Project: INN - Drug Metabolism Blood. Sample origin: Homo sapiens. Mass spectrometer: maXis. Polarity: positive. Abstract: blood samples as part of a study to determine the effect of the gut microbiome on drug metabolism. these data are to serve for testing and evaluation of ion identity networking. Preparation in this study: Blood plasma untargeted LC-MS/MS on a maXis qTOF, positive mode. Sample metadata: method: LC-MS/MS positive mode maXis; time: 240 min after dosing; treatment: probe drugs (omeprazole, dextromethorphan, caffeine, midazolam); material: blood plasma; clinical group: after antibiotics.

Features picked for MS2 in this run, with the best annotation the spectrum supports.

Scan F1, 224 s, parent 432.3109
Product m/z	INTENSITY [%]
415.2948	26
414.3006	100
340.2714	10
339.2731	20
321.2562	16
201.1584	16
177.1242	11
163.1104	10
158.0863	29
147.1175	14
The ion is C26H42NO4+. (p = 1.00).
Peak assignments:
- 147.1175 C11H15+
- 163.1104 C11H15O+
- 321.2562 C24H33+
- 414.3006 C26H40NO3+

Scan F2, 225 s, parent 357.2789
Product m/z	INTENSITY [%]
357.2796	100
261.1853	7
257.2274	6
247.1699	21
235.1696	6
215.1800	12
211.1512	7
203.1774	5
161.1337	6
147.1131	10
The ion is C24H37O2+. (p = 0.91).
Peak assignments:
- 203.1774 C15H23+
- 215.1800 C16H23+
- 235.1696 C15H23O2+
- 247.1699 C16H23O2+
- 257.2274 C19H29+
- 261.1853 C17H25O2+
- 357.2796 C24H37O2+ precursor

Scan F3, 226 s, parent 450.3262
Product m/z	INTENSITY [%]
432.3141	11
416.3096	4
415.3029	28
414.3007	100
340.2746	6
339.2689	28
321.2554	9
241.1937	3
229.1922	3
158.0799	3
Glycoursodeoxycholic acid, CC(CCC(=O)NCC(=O)O)C1CCC2C3C(O)CC4CC(O)CCC4(C)C3CCC12C or a close isomer (C26H43NO5, [M+H]+). (p = 0.96).
Peak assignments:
- 321.2554 C24H33+
- 339.2689 C24H35O+
- 414.3007 C26H40NO3+

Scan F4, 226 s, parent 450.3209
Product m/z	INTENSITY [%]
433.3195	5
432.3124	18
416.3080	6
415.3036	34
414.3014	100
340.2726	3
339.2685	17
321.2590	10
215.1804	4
Glycoursodeoxycholic acid, CC(CCC(=O)NCC(=O)O)C1CCC2C3C(O)CC4CC(O)CCC4(C)C3CCC12C or a close isomer (C26H43NO5, [M+H]+). (p = 0.98).
Peak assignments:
- 339.2685 C24H35O+
- 414.3014 C26H40NO3+
- 432.3124 C26H42NO4+

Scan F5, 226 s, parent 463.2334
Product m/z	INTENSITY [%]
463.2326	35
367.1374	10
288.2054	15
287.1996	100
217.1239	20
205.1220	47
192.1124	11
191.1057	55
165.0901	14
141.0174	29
The ion is C25H35O8+. (p = 0.98).
Peak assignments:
- 141.0174 C6H5O4+
- 165.0901 C10H13O2+
- 191.1057 C12H15O2+
- 205.1220 C13H17O2+
- 287.1996 C19H27O2+
- 367.1374 C18H23O8+
- 463.2326 C25H35O8+ precursor

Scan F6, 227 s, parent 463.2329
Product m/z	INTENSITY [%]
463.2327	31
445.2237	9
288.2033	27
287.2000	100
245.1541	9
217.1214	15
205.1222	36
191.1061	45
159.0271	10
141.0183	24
The ion is C25H35O8+. (p = 0.97).
Peak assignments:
- 141.0183 C6H5O4+
- 159.0271 C6H7O5+
- 191.1061 C12H15O2+
- 205.1222 C13H17O2+
- 217.1214 C14H17O2+
- 245.1541 C16H21O2+
- 287.2000 C19H27O2+
- 445.2237 C25H33O7+
- 463.2327 C25H35O8+ precursor

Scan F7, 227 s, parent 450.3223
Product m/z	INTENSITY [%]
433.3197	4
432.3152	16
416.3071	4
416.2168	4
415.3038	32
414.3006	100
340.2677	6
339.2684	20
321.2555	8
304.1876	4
Glycoursodeoxycholic acid, CC(CCC(=O)NCC(=O)O)C1CCC2C3C(O)CC4CC(O)CCC4(C)C3CCC12C or a close isomer (C26H43NO5, [M+H]+). Class: Steroids and steroid derivatives. (p = 0.97).
Peak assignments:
- 321.2555 C24H33+
- 339.2684 C24H35O+
- 414.3006 C26H40NO3+

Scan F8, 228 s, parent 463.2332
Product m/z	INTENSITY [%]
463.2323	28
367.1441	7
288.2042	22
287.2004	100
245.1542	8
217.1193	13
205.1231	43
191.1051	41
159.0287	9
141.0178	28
The ion is C25H35O8+. (p = 0.97).
Peak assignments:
- 141.0178 C6H5O4+
- 159.0287 C6H7O5+
- 191.1051 C12H15O2+
- 205.1231 C13H17O2+
- 217.1193 C14H17O2+
- 245.1542 C16H21O2+
- 287.2004 C19H27O2+
- 463.2323 C25H35O8+ precursor

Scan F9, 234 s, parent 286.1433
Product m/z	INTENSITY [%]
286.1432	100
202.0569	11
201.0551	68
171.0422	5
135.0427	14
The ion is C17H20NO3+. (p = 1.00).
Peak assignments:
- 135.0427 C8H7O2+
- 171.0422 C11H7O2+
- 201.0551 C12H9O3+
- 286.1432 C17H20NO3+ precursor

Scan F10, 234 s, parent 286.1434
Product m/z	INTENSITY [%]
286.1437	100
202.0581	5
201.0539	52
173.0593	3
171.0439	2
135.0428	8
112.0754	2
Putatively Piperine (C17H19NO3, [M+H]+): O=C(C=CC=Cc1ccc2c(c1)OCO2)N1CCCCC1.
Peak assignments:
- 112.0754 C6H10NO+ (piece *C(=O)N1CCCCC1)
- 135.0428 C8H7O2+
- 171.0439 C11H7O2+
- 173.0593 C11H9O2+ (piece *C=CC=Cc1ccc2c(c1)OCO2)
- 201.0539 C12H9O3+ (piece *C(=O)C=CC=Cc1ccc2c(c1)OCO2)
- 286.1437 C17H20NO3+ precursor

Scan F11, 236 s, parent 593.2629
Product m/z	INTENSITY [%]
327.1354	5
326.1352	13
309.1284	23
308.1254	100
The ion is C34H38N2NaO6+. (p = 0.96)

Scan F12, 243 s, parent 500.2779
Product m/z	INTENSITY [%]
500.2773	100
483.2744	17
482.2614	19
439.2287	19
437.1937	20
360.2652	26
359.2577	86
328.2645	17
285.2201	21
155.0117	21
Level 3: LPE 20:5 | C25H42NO7P | [M+H]+. The chain is known only by its carbons and double bonds.
Peak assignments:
- 285.2201 C20H29O+
- 328.2645 C22H34NO+
- 359.2577 C23H35O3+
- 360.2652 C19H39NO3P+
- 482.2614 C25H41NO6P+
- 500.2773 C25H43NO7P+ precursor

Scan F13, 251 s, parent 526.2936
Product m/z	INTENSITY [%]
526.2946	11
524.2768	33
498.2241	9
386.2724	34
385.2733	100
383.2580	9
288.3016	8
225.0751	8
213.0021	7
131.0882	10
Fragments are those of a lysophosphatidylethanolamine. Mass fits LPE 22:6, C27H44NO7P, as [M+H]+.
Peak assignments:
- 385.2733 C25H37O3+
- 526.2946 C27H45NO7P+ precursor

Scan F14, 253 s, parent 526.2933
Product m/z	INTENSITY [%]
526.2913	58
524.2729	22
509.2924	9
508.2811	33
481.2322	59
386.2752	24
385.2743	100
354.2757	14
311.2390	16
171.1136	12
Fragments are those of a lysophosphatidylethanolamine. Mass fits LPE 22:6, C27H44NO7P, as [M+H]+.
Peak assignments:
- 311.2390 C22H31O+
- 385.2743 C25H37O3+
- 481.2322 C25H38O7P+
- 508.2811 C27H43NO6P+
- 526.2913 C27H45NO7P+ precursor

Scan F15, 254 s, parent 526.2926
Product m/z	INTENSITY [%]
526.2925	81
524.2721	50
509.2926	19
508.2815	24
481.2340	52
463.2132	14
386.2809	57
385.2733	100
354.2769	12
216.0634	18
LPE 22:6, C27H44NO7P, [M+H]+; lysophosphatidylethanolamine by its class-specific fragments.
Peak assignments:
- 385.2733 C25H37O3+
- 386.2809 C21H41NO3P+
- 481.2340 C25H38O7P+
- 508.2815 C27H43NO6P+
- 526.2925 C27H45NO7P+ precursor

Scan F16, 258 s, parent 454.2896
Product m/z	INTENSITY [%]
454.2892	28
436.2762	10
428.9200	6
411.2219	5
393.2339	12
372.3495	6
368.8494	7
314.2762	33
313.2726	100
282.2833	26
[M+H]+ of C21H44NO7P. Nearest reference: LPE 16:0; the fit is partial.
Peak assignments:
- 313.2726 C19H37O3+
- 393.2339 C19H38O6P+
- 436.2762 C21H43NO6P+
- 454.2892 C21H45NO7P+ precursor

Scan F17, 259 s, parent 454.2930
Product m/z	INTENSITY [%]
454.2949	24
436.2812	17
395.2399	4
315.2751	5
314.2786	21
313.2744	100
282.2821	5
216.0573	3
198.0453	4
Lipid: LPE 16:0 (C21H44NO7P, [M+H]+).
Peak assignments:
- 313.2744 C19H37O3+
- 436.2812 C21H43NO6P+
- 454.2949 C21H45NO7P+ precursor

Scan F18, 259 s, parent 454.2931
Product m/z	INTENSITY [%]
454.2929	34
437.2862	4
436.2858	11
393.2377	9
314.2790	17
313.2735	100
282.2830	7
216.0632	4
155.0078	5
Level 3: LPE 16:0 | C21H44NO7P | [M+H]+.
Peak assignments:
- 155.0078 C3H8O5P+
- 313.2735 C19H37O3+
- 393.2377 C19H38O6P+
- 454.2929 C21H45NO7P+ precursor

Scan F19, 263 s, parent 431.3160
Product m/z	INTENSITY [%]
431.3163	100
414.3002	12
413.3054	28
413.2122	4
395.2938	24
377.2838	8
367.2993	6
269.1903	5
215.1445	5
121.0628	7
The ion is C27H43O4+. (p = 0.93).
Peak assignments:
- 121.0628 C8H9O+
- 215.1445 C15H19O+
- 269.1903 C19H25O+
- 367.2993 C26H39O+
- 377.2838 C27H37O+
- 395.2938 C27H39O2+
- 413.3054 C27H41O3+
- 431.3163 C27H43O4+ precursor

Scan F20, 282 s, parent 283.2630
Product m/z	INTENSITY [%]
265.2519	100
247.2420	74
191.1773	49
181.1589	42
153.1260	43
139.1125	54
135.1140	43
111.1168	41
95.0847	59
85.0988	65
The ion is C18H35O2+. Class: Fatty Acyls. (p = 1.00).
Peak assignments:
- 85.0988 C6H13+
- 95.0847 C7H11+
- 111.1168 C8H15+
- 139.1125 C9H15O+
- 153.1260 C10H17O+
- 181.1589 C12H21O+
- 247.2420 C18H31+
- 265.2519 C18H33O+

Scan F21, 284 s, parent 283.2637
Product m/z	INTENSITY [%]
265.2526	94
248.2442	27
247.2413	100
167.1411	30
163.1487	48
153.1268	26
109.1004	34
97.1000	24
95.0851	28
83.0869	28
The ion is C18H35O2+. (p = 1.00).
Peak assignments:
- 83.0869 C6H11+
- 95.0851 C7H11+
- 97.1000 C7H13+
- 109.1004 C8H13+
- 153.1268 C10H17O+
- 167.1411 C11H19O+
- 247.2413 C18H31+
- 265.2526 C18H33O+

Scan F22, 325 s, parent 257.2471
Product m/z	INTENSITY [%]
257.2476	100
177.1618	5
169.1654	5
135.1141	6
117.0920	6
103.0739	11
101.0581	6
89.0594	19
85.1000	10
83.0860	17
Ion C16H33O2+, likely [M+H]+ of C16H32O2; structure open. (p = 0.91).
Peak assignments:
- 83.0860 C6H11+
- 85.1000 C6H13+
- 101.0581 C5H9O2+
- 103.0739 C5H11O2+
- 117.0920 C6H13O2+
- 177.1618 C13H21+
- 257.2476 C16H33O2+ precursor
Candidates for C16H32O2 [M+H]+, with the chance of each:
- Ethyl myristate, CCCCCCCCCCCCCC(=O)OCC: 23%
- Methyl pentadecanoate, CCCCCCCCCCCCCCC(=O)OC: 11%
- Palmitic acid, CCCCCCCCCCCCCCCC(=O)O: 6%
- Dodecyl butyrate, CCCCCCCCCCCCOC(=O)CCC: 4%
- something else: 56%

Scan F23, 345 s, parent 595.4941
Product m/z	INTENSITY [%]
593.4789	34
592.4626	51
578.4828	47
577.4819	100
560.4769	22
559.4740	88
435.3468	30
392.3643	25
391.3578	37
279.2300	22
Best ion formula, uncertain: C36H67O6+. (p = 0.80).
Peak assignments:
- 279.2300 C18H31O2+
- 391.3578 C26H47O2+
- 435.3468 C27H47O4+
- 559.4740 C36H63O4+
- 577.4819 C36H65O5+

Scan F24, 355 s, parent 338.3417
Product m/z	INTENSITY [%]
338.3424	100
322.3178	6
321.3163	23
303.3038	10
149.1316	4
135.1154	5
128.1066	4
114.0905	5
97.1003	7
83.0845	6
C22H43NO, seen as [M+H]+: FA 22:1 amide.
Peak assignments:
- 83.0845 C6H11+
- 97.1003 C7H13+
- 114.0905 C6H12NO+
- 128.1066 C7H14NO+
- 135.1154 C10H15+
- 149.1316 C11H17+
- 303.3038 C22H39+
- 321.3163 C22H41O+
- 338.3424 C22H44NO+ precursor

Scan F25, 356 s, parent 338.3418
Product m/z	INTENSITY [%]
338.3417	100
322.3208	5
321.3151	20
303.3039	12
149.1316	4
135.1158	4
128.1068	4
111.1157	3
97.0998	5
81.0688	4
C22H43NO, seen as [M+H]+: FA 22:1 amide.
Peak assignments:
- 81.0688 C6H9+
- 97.0998 C7H13+
- 111.1157 C8H15+
- 128.1068 C7H14NO+
- 135.1158 C10H15+
- 149.1316 C11H17+
- 303.3039 C22H39+
- 321.3151 C22H41O+
- 338.3417 C22H44NO+ precursor

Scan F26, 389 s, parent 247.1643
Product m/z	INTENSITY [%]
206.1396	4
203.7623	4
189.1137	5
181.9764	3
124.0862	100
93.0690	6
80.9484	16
The ion is C12H19N6+. (p = 0.92).
Peak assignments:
- 93.0690 C7H9+
- 124.0862 C6H10N3+
- 189.1137 C10H13N4+

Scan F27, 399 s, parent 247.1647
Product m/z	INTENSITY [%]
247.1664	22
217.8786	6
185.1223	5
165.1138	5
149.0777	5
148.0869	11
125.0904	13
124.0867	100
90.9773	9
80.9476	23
The ion is C12H19N6+. (p = 0.92).
Peak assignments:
- 124.0867 C6H10N3+
- 148.0869 C8H10N3+
- 165.1138 C8H13N4+
- 247.1664 C12H19N6+ precursor
